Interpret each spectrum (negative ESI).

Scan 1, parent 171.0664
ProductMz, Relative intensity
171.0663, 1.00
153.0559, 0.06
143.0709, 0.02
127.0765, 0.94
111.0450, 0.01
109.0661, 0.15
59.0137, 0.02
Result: Level 4: C8H12O4 | [M-H]-. CE 27.5.
Fragment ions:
m/z 109.0661 C7H9O- loss of CH2O3
m/z 127.0765 C7H11O2- loss of CO2
m/z 153.0559 C8H9O3- loss of H2O
m/z 171.0663 C8H11O4- (precursor)

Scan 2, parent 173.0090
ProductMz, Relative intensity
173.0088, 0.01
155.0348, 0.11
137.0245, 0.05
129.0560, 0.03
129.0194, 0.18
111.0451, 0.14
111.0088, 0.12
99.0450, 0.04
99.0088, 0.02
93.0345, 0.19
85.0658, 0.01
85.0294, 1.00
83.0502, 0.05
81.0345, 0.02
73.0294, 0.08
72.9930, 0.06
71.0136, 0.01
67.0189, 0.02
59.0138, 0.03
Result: C6H5O6-; most likely C6H6O6 as [M-H]-. No structure assigned. CE 27.5.
Chance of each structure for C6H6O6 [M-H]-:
2-(3,6-dioxo-1,4-dioxan-2-yl)acetic acid, O=C(O)CC1OC(=O)COC1=O 0.08
Aconitic acid, O=C(O)C=C(CC(=O)O)C(=O)O 0.08
3-(carboxymethyl)-4-oxooxetane-2-carboxylic acid, O=C(O)CC1C(=O)OC1C(=O)O 0.05
none of these 0.79
Fragment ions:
m/z 72.9930 C2HO3- loss of C4H4O3
m/z 73.0294 C3H5O2- loss of C3O4
m/z 85.0294 C4H5O2- loss of C2O4
m/z 111.0088 C5H3O3- loss of CH2O3
m/z 129.0194 C5H5O4- loss of CO2
m/z 173.0088 C6H5O6- (precursor)

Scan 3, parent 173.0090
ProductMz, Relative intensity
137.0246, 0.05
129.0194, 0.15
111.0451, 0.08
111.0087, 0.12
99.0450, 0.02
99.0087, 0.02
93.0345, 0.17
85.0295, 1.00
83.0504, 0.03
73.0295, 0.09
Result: C6H5O6-; most likely C6H6O6 as [M-H]-. No structure assigned. CE 27.5.
Chance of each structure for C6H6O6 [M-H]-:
2-(3,6-dioxo-1,4-dioxan-2-yl)acetic acid, O=C(O)CC1OC(=O)COC1=O 0.08
Aconitic acid, O=C(O)C=C(CC(=O)O)C(=O)O 0.08
3-(carboxymethyl)-4-oxooxetane-2-carboxylic acid, O=C(O)CC1C(=O)OC1C(=O)O 0.05
none of these 0.79
Fragment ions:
m/z 73.0295 C3H5O2- loss of C3O4
m/z 85.0295 C4H5O2- loss of C2O4
m/z 111.0087 C5H3O3- loss of CH2O3
m/z 129.0194 C5H5O4- loss of CO2

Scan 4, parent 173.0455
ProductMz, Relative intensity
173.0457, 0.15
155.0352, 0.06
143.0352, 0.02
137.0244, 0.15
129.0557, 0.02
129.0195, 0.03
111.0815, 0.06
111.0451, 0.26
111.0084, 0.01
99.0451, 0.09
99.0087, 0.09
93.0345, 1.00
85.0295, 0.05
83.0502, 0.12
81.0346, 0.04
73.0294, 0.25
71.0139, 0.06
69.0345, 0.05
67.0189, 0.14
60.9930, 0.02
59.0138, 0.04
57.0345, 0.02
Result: Putatively shikimic acid (C7H10O5, [M-H]-): O=C(O)C1=CC(O)C(O)C(O)C1 Stereochemistry is not determined. Belongs to Organic oxygen compounds > Organooxygen compounds. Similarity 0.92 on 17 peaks. CE 27.5.
Fragment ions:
m/z 57.0345 C3H5O- loss of C4H4O4
m/z 59.0138 C2H3O2- acetate or sugar cross-ring ion
m/z 69.0345 C4H5O- loss of C3H4O4
m/z 71.0139 C3H3O2- loss of C4H6O3
m/z 73.0294 C3H5O2- loss of C4H4O3
m/z 81.0346 C5H5O- loss of C2H4O4
m/z 83.0502 C5H7O- loss of C2H2O4
m/z 85.0295 C4H5O2- loss of C3H4O3
m/z 93.0345 C6H5O- loss of CH4O4
m/z 99.0087 C4H3O3- loss of C3H6O2
m/z 99.0451 C5H7O2- loss of C2H2O3
m/z 111.0451 C6H7O2- loss of CH2O3
m/z 129.0195 C5H5O4- loss of C2H4O
m/z 137.0244 C7H5O3- loss of 2 H2O
m/z 143.0352 C6H7O4- loss of CH2O
m/z 155.0352 C7H7O4- loss of H2O
m/z 173.0457 C7H9O5- (precursor)

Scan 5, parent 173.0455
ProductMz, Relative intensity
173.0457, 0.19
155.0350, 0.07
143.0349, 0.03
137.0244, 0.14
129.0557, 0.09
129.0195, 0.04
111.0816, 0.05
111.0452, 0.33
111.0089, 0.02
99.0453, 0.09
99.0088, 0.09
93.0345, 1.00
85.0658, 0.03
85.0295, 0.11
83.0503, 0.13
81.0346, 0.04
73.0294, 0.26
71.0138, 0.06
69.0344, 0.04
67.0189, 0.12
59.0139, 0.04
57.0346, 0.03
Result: C7H9O5-; most likely C7H10O5 as [M-H]-. No structure assigned. CE 27.5.
Chance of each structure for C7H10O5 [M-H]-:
shikimic acid, O=C(O)C1=CC(O)C(O)C(O)C1 0.39
CC1OC(C(=O)O)=CC(O)C1O 0.05
none of these 0.56
Fragment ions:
m/z 59.0139 C2H3O2- loss of C5H6O3
m/z 67.0189 C4H3O- loss of C3H6O4
m/z 71.0138 C3H3O2- loss of C4H6O3
m/z 73.0294 C3H5O2- loss of C4H4O3
m/z 83.0503 C5H7O- loss of C2H2O4
m/z 85.0295 C4H5O2- loss of C3H4O3
m/z 93.0345 C6H5O- loss of CH4O4
m/z 99.0088 C4H3O3- loss of C3H6O2
m/z 99.0453 C5H7O2- loss of C2H2O3
m/z 111.0452 C6H7O2- loss of CH2O3
m/z 129.0557 C6H9O3- loss of CO2
m/z 137.0244 C7H5O3- loss of 2 H2O
m/z 155.0350 C7H7O4- loss of H2O
m/z 173.0457 C7H9O5- (precursor)

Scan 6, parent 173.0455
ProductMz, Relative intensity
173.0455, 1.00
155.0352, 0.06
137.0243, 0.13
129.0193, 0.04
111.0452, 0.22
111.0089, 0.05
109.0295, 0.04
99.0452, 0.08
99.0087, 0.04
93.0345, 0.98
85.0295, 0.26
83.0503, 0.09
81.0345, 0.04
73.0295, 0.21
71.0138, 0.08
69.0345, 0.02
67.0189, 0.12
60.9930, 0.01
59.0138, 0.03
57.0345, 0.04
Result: shikimic acid, C7H10O5, [M-H]-, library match (level 2). SMILES O=C(O)C1=CC(O)C(O)C(O)C1. Belongs to Organooxygen compounds. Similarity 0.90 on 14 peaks. CE 27.5.
Fragment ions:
m/z 57.0345 C3H5O- loss of C4H4O4
m/z 59.0138 C2H3O2- acetate or sugar cross-ring ion
m/z 69.0345 C4H5O- loss of C3H4O4
m/z 71.0138 C3H3O2- loss of C4H6O3
m/z 73.0295 C3H5O2- loss of C4H4O3
m/z 81.0345 C5H5O- loss of C2H4O4
m/z 83.0503 C5H7O- loss of C2H2O4
m/z 85.0295 C4H5O2- loss of C3H4O3
m/z 93.0345 C6H5O- loss of CH4O4
m/z 99.0087 C4H3O3- loss of C3H6O2
m/z 99.0452 C5H7O2- loss of C2H2O3
m/z 109.0295 C6H5O2- loss of CH2O2 + H2O
m/z 111.0089 C5H3O3- loss of C2H6O2
m/z 111.0452 C6H7O2- loss of CH2O3
m/z 129.0193 C5H5O4- loss of C2H4O
m/z 137.0243 C7H5O3- loss of 2 H2O
m/z 155.0352 C7H7O4- loss of H2O
m/z 173.0455 C7H9O5- (precursor)

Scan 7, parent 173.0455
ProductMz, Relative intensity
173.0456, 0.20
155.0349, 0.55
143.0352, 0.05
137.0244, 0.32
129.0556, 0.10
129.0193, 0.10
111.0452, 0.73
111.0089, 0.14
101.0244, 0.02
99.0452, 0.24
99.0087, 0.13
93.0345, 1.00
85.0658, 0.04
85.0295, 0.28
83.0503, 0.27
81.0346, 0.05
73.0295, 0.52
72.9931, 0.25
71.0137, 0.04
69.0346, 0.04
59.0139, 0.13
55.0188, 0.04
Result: Composition C7H9O5-; not identified further. CE 27.5.
Fragment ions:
m/z 59.0139 C2H3O2- loss of C5H6O3
m/z 71.0137 C3H3O2- loss of C4H6O3
m/z 72.9931 C2HO3- loss of C5H8O2
m/z 73.0295 C3H5O2- loss of C4H4O3
m/z 81.0346 C5H5O- loss of C2H4O4
m/z 83.0503 C5H7O- loss of C2H2O4
m/z 85.0295 C4H5O2- loss of C3H4O3
m/z 93.0345 C6H5O- loss of CH4O4
m/z 99.0087 C4H3O3- loss of C3H6O2
m/z 99.0452 C5H7O2- loss of C2H2O3
m/z 111.0089 C5H3O3- loss of C2H6O2
m/z 111.0452 C6H7O2- loss of CH2O3
m/z 129.0193 C5H5O4- loss of C2H4O
m/z 129.0556 C6H9O3- loss of CO2
m/z 137.0244 C7H5O3- loss of 2 H2O
m/z 143.0352 C6H7O4- loss of CH2O
m/z 155.0349 C7H7O4- loss of H2O
m/z 173.0456 C7H9O5- (precursor)

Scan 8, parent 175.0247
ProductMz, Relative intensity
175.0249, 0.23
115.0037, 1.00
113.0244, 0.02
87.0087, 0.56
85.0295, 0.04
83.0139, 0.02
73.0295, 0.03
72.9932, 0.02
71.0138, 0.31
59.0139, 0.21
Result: Ascorbic acid, C6H8O6, [M-H]-, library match (level 2). SMILES O=C1OC(C(O)CO)C(O)=C1O Ambiguous: OCC(O)c1oc(O)c(O)c1O fits too. Belongs to Organoheterocyclic compounds > Dihydrofurans. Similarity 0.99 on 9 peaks. CE 27.5.
Fragment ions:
m/z 59.0139 C2H3O2- loss of C4H4O4
m/z 71.0138 C3H3O2- loss of C3H4O4
m/z 72.9932 C2HO3- loss of C4H6O3
m/z 73.0295 C3H5O2- loss of C3H2O4
m/z 83.0139 C4H3O2- loss of C2H4O4
m/z 85.0295 C4H5O2- loss of C2H2O4
m/z 87.0087 C3H3O3- loss of C3H4O3
m/z 113.0244 C5H5O3- loss of CH2O3
m/z 115.0037 C4H3O4- loss of C2H4O2
m/z 175.0249 C6H7O6- (precursor)

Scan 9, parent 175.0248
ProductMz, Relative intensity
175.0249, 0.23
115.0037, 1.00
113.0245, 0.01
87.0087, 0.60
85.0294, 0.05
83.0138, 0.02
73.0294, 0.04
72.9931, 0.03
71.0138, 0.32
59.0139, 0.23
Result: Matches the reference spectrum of Ascorbic acid. Formula C6H8O6, ion [M-H]-, structure O=C1OC(C(O)CO)C(O)=C1O. Alternative with the same formula: OCC(O)c1oc(O)c(O)c1O. Compound class: Dihydrofurans. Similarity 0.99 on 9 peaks. CE 27.5.
Fragment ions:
m/z 59.0139 C2H3O2- loss of C4H4O4
m/z 71.0138 C3H3O2- loss of C3H4O4
m/z 72.9931 C2HO3- loss of C4H6O3
m/z 73.0294 C3H5O2- loss of C3H2O4
m/z 83.0138 C4H3O2- loss of C2H4O4
m/z 85.0294 C4H5O2- loss of C2H2O4
m/z 87.0087 C3H3O3- loss of C3H4O3
m/z 113.0245 C5H5O3- loss of CH2O3
m/z 115.0037 C4H3O4- loss of C2H4O2
m/z 175.0249 C6H7O6- (precursor)

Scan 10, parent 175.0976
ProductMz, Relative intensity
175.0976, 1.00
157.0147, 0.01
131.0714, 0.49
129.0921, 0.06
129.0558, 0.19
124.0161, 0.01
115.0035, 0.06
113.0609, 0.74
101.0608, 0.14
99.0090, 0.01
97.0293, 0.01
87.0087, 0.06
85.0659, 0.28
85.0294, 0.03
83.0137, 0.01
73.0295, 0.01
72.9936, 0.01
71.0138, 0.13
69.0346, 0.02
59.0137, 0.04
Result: Composition C8H15O4-; not identified further. CE 27.5.
Fragment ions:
m/z 59.0137 C2H3O2- loss of C6H12O2
m/z 71.0138 C3H3O2- loss of C5H12O2
m/z 85.0659 C5H9O- loss of C3H6O3
m/z 87.0087 C3H3O3- loss of C5H12O
m/z 101.0608 C5H9O2- loss of C3H6O2
m/z 113.0609 C6H9O2- loss of C2H6O2
m/z 129.0558 C6H9O3- loss of C2H6O
m/z 129.0921 C7H13O2- loss of CH2O2
m/z 131.0714 C6H11O3- loss of C2H4O
m/z 175.0976 C8H15O4- (precursor)

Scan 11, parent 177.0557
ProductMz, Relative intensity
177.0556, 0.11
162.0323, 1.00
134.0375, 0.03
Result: Composition C10H9O3-; not identified further. CE 27.5.
Fragment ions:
m/z 162.0323 C9H6O3-•
m/z 177.0556 C10H9O3- (precursor)

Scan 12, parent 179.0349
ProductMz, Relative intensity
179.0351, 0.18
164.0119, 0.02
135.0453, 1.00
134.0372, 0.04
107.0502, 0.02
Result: Composition C9H7O4-; not identified further. Likely class: Cinnamic acids and derivatives. CE 27.5.
Fragment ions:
m/z 135.0453 C8H7O2- loss of CO2
m/z 179.0351 C9H7O4- (precursor)

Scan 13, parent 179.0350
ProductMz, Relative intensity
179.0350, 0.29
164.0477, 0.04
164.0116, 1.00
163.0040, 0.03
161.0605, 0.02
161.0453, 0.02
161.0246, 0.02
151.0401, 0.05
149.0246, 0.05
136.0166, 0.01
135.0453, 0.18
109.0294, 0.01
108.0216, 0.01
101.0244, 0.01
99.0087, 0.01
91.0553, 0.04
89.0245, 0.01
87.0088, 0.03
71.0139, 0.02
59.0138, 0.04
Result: C9H7O4-; most likely C9H8O4 as [M-H]-. No structure assigned. CE 27.5.
Fragment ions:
m/z 59.0138 C2H3O2- loss of C7H4O2
m/z 91.0553 C7H7- loss of C2O4
m/z 135.0453 C8H7O2- loss of CO2
m/z 149.0246 C8H5O3- loss of CH2O
m/z 151.0401 C8H7O3- loss of CO
m/z 179.0350 C9H7O4- (precursor)

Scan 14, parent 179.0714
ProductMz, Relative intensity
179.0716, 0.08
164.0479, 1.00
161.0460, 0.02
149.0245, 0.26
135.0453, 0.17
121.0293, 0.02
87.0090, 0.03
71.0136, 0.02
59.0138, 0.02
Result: Composition C10H11O3-; not identified further. Likely class: Phenols. CE 27.5.
Fragment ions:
m/z 135.0453 C8H7O2- loss of C2H4O
m/z 149.0245 C8H5O3- loss of C2H6
m/z 164.0479 C9H8O3-•
m/z 179.0716 C10H11O3- (precursor)

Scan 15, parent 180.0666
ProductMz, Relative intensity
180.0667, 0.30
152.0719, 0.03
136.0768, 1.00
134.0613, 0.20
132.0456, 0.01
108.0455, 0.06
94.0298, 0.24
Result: Composition C9H10NO3-; not identified further. CE 27.5.
Fragment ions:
m/z 94.0298 C5H4NO- loss of C4H6O2
m/z 108.0455 C6H6NO- loss of C3H4O2
m/z 134.0613 C8H8NO- loss of CH2O2
m/z 136.0768 C8H10NO- loss of CO2
m/z 180.0667 C9H10NO3- (precursor)

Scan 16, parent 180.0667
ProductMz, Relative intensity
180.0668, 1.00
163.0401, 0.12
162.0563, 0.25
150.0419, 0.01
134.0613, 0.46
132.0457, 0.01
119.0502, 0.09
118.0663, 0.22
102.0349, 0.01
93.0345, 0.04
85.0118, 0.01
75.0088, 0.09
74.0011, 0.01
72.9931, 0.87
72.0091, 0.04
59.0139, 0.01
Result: Composition C9H10NO3-; not identified further. CE 27.5.
Fragment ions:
m/z 72.0091 C2H2NO2- loss of C7H8O
m/z 72.9931 C2HO3- loss of C7H9N
m/z 75.0088 C2H3O3- loss of C7H7N
m/z 93.0345 C6H5O- loss of C3H5NO2
m/z 118.0663 C8H8N- loss of CH2O3
m/z 119.0502 C8H7O- loss of CH3NO2
m/z 134.0613 C8H8NO- loss of CH2O2
m/z 162.0563 C9H8NO2- loss of H2O
m/z 163.0401 C9H7O3- loss of NH3
m/z 180.0668 C9H10NO3- (precursor)

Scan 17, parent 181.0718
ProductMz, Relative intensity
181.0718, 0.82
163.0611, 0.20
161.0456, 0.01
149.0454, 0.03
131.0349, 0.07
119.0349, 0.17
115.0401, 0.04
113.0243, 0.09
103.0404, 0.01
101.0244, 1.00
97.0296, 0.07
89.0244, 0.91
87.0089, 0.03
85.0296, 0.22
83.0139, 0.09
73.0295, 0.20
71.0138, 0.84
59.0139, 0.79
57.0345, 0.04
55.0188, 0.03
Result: Level 3: C6H14O6 | [M-H]- | Mannitol or isomer | OCC(O)C(O)C(O)C(O)CO. Class: Organic oxygen compounds > Organooxygen compounds. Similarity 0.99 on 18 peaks. CE 27.5.
Fragment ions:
m/z 55.0188 C3H3O- loss of C3H10O5
m/z 57.0345 C3H5O- loss of C3H8O5
m/z 59.0139 C2H3O2- loss of C4H10O4
m/z 71.0138 C3H3O2- loss of C3H10O4
m/z 73.0295 C3H5O2- loss of C3H8O4
m/z 83.0139 C4H3O2- loss of C2H10O4
m/z 85.0296 C4H5O2- loss of C2H8O4
m/z 87.0089 C3H3O3- loss of C3H10O3
m/z 89.0244 C3H5O3- loss of C3H8O3
m/z 97.0296 C5H5O2- loss of CH8O4
m/z 101.0244 C4H5O3- loss of C2H8O3
m/z 113.0243 C5H5O3- loss of CH8O3
m/z 115.0401 C5H7O3- loss of CH6O3
m/z 119.0349 C4H7O4- loss of C2H6O2
m/z 131.0349 C5H7O4- loss of CH6O2
m/z 149.0454 C5H9O5- loss of CH4O
m/z 163.0611 C6H11O5- loss of H2O
m/z 181.0718 C6H13O6- (precursor)

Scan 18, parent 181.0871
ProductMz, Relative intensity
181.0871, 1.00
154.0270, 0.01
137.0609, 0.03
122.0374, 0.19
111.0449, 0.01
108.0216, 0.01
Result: Composition C10H13O3-; not identified further. Likely class: Phenols. CE 27.5.
Fragment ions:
m/z 111.0449 C6H7O2- loss of C4H6O
m/z 122.0374 C7H6O2-•
m/z 137.0609 C8H9O2- loss of C2H4O
m/z 181.0871 C10H13O3- (precursor)

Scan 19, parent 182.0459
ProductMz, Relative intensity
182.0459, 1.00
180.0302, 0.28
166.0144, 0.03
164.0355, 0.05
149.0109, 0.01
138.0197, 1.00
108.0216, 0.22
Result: C8H8NO4-; most likely C8H9NO4 as [M-H]-. No structure assigned. CE 27.5.
Chance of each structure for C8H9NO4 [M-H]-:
2-(1-hydroxyethyl)-4-nitrophenol, CC(O)c1cc([N+](=O)[O-])ccc1O (in silico) 0.15
none of these 0.85
Fragment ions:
m/z 108.0216 C6H4O2-•
m/z 138.0197 C6H4NO3- loss of C2H4O
m/z 164.0355 C8H6NO3- loss of H2O
m/z 182.0459 C8H8NO4- (precursor)

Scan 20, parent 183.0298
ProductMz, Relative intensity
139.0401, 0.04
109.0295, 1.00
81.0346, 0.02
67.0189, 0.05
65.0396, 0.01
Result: C8H7O5-; most likely C8H8O5 as [M-H]-. No structure assigned. CE 27.5.
Fragment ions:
m/z 67.0189 C4H3O- loss of C4H4O4
m/z 109.0295 C6H5O2- loss of C2H2O3

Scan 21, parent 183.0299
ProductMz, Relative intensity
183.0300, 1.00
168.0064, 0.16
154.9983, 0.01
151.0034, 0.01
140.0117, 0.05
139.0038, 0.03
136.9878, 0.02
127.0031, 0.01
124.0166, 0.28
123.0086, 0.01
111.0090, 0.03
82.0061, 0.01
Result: Neutral formula C8H8O5 ([M-H]-); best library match Methylgallate, SMILES COC(=O)c1cc(O)c(O)c(O)c1. (Benzene and substituted derivatives). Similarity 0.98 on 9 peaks. CE 27.5.
Fragment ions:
m/z 111.0090 C5H3O3- loss of C3H4O2
m/z 124.0166 C6H4O3-•
m/z 127.0031 C5H3O4- loss of C3H4O
m/z 140.0117 C6H4O4-•
m/z 168.0064 C7H4O5-•
m/z 183.0300 C8H7O5- (precursor)

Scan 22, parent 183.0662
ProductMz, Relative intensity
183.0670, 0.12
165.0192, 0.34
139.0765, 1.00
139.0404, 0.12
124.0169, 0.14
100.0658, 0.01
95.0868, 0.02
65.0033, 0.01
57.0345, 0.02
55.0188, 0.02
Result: C9H11O4-; most likely C9H12O4 as [M-H]-. No structure assigned. CE 27.5.
Chance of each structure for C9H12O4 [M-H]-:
bicyclo[2.2.1]heptane-2,3-dicarboxylic acid, O=C(O)C1C2CCC(C2)C1C(=O)O 0.07
4-methylidene-5-oxo-2-propyloxolane-3-carboxylic acid, C=C1C(=O)OC(CCC)C1C(=O)O 0.04
none of these 0.89
Fragment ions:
m/z 124.0169 C6H4O3-•
m/z 139.0404 C7H7O3- loss of C2H4O
m/z 139.0765 C8H11O2- loss of CO2
m/z 183.0670 C9H11O4- (precursor)

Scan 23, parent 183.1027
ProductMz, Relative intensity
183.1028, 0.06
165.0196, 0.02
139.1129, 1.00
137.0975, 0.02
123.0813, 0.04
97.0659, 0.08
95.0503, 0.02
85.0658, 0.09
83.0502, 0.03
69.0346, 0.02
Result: Composition C10H15O3-; not identified further. CE 27.5.
Fragment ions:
m/z 85.0658 C5H9O- loss of C5H6O2
m/z 97.0659 C6H9O- loss of C4H6O2
m/z 123.0813 C8H11O- loss of C2H4O2
m/z 139.1129 C9H15O- loss of CO2
m/z 183.1028 C10H15O3- (precursor)

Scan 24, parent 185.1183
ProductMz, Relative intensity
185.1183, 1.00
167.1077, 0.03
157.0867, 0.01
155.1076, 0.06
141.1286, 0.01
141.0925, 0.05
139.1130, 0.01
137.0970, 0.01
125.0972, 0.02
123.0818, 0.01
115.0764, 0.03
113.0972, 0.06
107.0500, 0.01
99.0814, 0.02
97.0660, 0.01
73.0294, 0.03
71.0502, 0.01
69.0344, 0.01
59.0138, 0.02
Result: Composition C10H17O3-; not identified further. CE 27.5.
Fragment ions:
m/z 59.0138 C2H3O2- loss of C8H14O
m/z 69.0344 C4H5O- loss of C6H12O2
m/z 71.0502 C4H7O- loss of C6H10O2
m/z 73.0294 C3H5O2- loss of C7H12O
m/z 97.0660 C6H9O- loss of C4H8O2
m/z 99.0814 C6H11O- loss of C4H6O2
m/z 107.0500 C7H7O- loss of C3H10O2
m/z 113.0972 C7H13O- loss of C3H4O2
m/z 115.0764 C6H11O2- loss of C4H6O
m/z 123.0818 C8H11O- loss of C2H6O2
m/z 125.0972 C8H13O- loss of C2H4O2
m/z 137.0970 C9H13O- loss of CH4O2
m/z 139.1130 C9H15O- loss of CH2O2
m/z 141.0925 C8H13O2- loss of C2H4O
m/z 141.1286 C9H17O- loss of CO2
m/z 155.1076 C9H15O2- loss of CH2O
m/z 157.0867 C8H13O3- loss of C2H4
m/z 167.1077 C10H15O2- loss of H2O
m/z 185.1183 C10H17O3- (precursor)

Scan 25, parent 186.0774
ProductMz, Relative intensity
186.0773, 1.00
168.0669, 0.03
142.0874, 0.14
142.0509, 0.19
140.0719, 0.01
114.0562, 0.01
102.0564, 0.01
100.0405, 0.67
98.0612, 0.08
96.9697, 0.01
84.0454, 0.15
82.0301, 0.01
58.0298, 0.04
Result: C8H12NO4-; most likely C8H13NO4 as [M-H]-. No structure assigned. CE 27.5.
Fragment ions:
m/z 58.0298 C2H4NO- loss of C6H8O3
m/z 84.0454 C4H6NO- loss of C4H6O3
m/z 98.0612 C5H8NO- loss of C3H4O3
m/z 100.0405 C4H6NO2- loss of C4H6O2
m/z 142.0509 C6H8NO3- loss of C2H4O
m/z 142.0874 C7H12NO2- loss of CO2
m/z 168.0669 C8H10NO3- loss of H2O
m/z 186.0773 C8H12NO4- (precursor)

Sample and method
Study organism: Taxus wallichiana var. chinensis
Instrument: Q Exactive
Study: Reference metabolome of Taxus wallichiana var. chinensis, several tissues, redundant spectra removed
